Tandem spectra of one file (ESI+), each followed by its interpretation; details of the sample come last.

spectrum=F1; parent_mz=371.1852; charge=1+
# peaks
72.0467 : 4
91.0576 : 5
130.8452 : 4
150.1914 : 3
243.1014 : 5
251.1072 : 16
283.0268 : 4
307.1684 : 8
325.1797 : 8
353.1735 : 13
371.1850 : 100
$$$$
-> Unassigned. tR 8.2 min.

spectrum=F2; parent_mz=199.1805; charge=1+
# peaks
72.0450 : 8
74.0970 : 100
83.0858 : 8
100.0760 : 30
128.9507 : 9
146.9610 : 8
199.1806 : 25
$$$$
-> Ion C11H23N2O+, likely [M+H]+ of C11H22N2O; structure open. Likely class: Organic carbonic acids and derivatives. tR 8.2 min.
Fragment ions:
  72.0450 C3H6NO+ (C8H17N lost)
  74.0970 C4H12N+ (C7H11NO lost)
  83.0858 C6H11+ (C5H12N2O lost)
  100.0760 C5H10NO+ (C6H13N lost)
  199.1806 C11H23N2O+ (precursor)
Structure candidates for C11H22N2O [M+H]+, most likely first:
  3-cyclohexyl-1,1-diethylurea, CCN(CC)C(=O)NC1CCCCC1 (0.43)
  not listed (0.57)

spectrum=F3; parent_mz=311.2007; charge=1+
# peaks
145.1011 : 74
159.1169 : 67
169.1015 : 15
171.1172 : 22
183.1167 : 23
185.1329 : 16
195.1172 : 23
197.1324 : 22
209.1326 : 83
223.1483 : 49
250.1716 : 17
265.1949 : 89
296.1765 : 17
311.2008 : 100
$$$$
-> The ion is C21H27O2+. tR 8.3 min.
Fragment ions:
  145.1011 C11H13+ (C10H14O2 lost)
  159.1169 C12H15+ (C9H12O2 lost)
  169.1015 C13H13+ (C8H14O2 lost)
  171.1172 C13H15+ (C8H12O2 lost)
  183.1167 C14H15+ (C7H12O2 lost)
  185.1329 C14H17+ (C7H10O2 lost)
  195.1172 C15H15+ (C6H12O2 lost)
  197.1324 C15H17+ (C6H10O2 lost)
  209.1326 C16H17+ (C5H10O2 lost)
  223.1483 C17H19+ (C4H8O2 lost)
  250.1716 C19H22+•
  265.1949 C20H25+ (CH2O2 lost)
  311.2008 C21H27O2+ (precursor)

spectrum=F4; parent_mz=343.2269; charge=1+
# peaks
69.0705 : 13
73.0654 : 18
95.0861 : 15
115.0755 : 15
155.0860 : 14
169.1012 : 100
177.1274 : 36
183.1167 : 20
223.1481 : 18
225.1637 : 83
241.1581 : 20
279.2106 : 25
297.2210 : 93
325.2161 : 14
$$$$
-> The ion is C22H31O3+. tR 8.3 min.
Fragment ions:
  69.0705 C5H9+
  73.0654 C4H9O+
  95.0861 C7H11+
  115.0755 C6H11O2+
  155.0860 C12H11+ (C10H20O3 lost)
  169.1012 C13H13+ (C9H18O3 lost)
  177.1274 C12H17O+ (C10H14O2 lost)
  183.1167 C14H15+ (C8H16O3 lost)
  223.1481 C17H19+ (C5H12O3 lost)
  225.1637 C17H21+ (C5H10O3 lost)
  279.2106 C21H27+ (CH2O2 + H2O lost)
  297.2210 C21H29O+ (CH2O2 lost)
  325.2161 C22H29O2+ (H2O lost)

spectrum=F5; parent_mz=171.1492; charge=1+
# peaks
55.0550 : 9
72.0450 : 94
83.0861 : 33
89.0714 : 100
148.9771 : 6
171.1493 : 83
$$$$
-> Ion C9H19N2O+, likely [M+H]+ of C9H18N2O; structure open. tR 8.4 min.
Fragment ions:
  55.0550 C4H7+ (C5H12N2O lost)
  72.0450 C3H6NO+ (C6H13N lost)
  83.0861 C6H11+ (C3H8N2O lost)
  89.0714 C3H9N2O+ (C6H10 lost)
  171.1493 C9H19N2O+ (precursor)
Structure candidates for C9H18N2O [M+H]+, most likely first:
  3-Cyclohexyl-1,1-dimethylurea, CN(C)C(=O)NC1CCCCC1 (0.24)
  not listed (0.76)

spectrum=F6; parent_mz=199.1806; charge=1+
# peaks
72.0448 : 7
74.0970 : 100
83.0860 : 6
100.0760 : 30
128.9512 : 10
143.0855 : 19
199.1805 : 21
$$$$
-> Ion C11H23N2O+, likely [M+H]+ of C11H22N2O; structure open. Likely class: Organic carbonic acids and derivatives. tR 8.5 min.
Fragment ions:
  72.0448 C3H6NO+ (C8H17N lost)
  74.0970 C4H12N+ (C7H11NO lost)
  83.0860 C6H11+ (C5H12N2O lost)
  100.0760 C5H10NO+ (C6H13N lost)
  199.1805 C11H23N2O+ (precursor)
Structure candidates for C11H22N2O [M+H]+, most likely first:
  3-cyclohexyl-1,1-diethylurea, CCN(CC)C(=O)NC1CCCCC1 (0.20)
  not listed (0.80)

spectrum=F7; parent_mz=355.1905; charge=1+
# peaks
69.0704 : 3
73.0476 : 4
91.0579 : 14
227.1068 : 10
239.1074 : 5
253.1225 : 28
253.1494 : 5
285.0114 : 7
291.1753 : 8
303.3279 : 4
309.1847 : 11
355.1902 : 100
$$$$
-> The ion is C22H27O4+. tR 8.5 min.
Fragment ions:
  69.0704 C5H9+
  227.1068 C15H15O2+ (C7H12O2 lost)
  239.1074 C16H15O2+ (C6H12O2 lost)
  253.1225 C17H17O2+ (C5H10O2 lost)
  291.1753 C21H23O+ (CH2O2 + H2O lost)
  309.1847 C21H25O2+ (CH2O2 lost)
  355.1902 C22H27O4+ (precursor)
Structure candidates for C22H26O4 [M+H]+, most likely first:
  Seratrodast, CC1=C(C)C(=O)C(C(CCCCCC(=O)O)c2ccccc2)=C(C)C1=O (0.22)
  CC1=C(C)C(=O)C(c2cccc(CCCCCCC(=O)O)c2)=C(C)C1=O (0.08)
  not listed (0.70)

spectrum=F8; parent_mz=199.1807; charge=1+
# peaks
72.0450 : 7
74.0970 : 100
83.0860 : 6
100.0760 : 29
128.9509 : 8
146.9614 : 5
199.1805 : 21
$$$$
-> Ion C11H23N2O+, likely [M+H]+ of C11H22N2O; structure open. tR 8.6 min.
Fragment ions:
  72.0450 C3H6NO+ (C8H17N lost)
  74.0970 C4H12N+ (C7H11NO lost)
  83.0860 C6H11+ (C5H12N2O lost)
  100.0760 C5H10NO+ (C6H13N lost)
  199.1805 C11H23N2O+ (precursor)
Structure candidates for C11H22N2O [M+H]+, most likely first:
  3-cyclohexyl-1,1-diethylurea, CCN(CC)C(=O)NC1CCCCC1 (0.20)
  not listed (0.80)

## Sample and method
MS platform: Q Exactive HF
Run type: blank
Study: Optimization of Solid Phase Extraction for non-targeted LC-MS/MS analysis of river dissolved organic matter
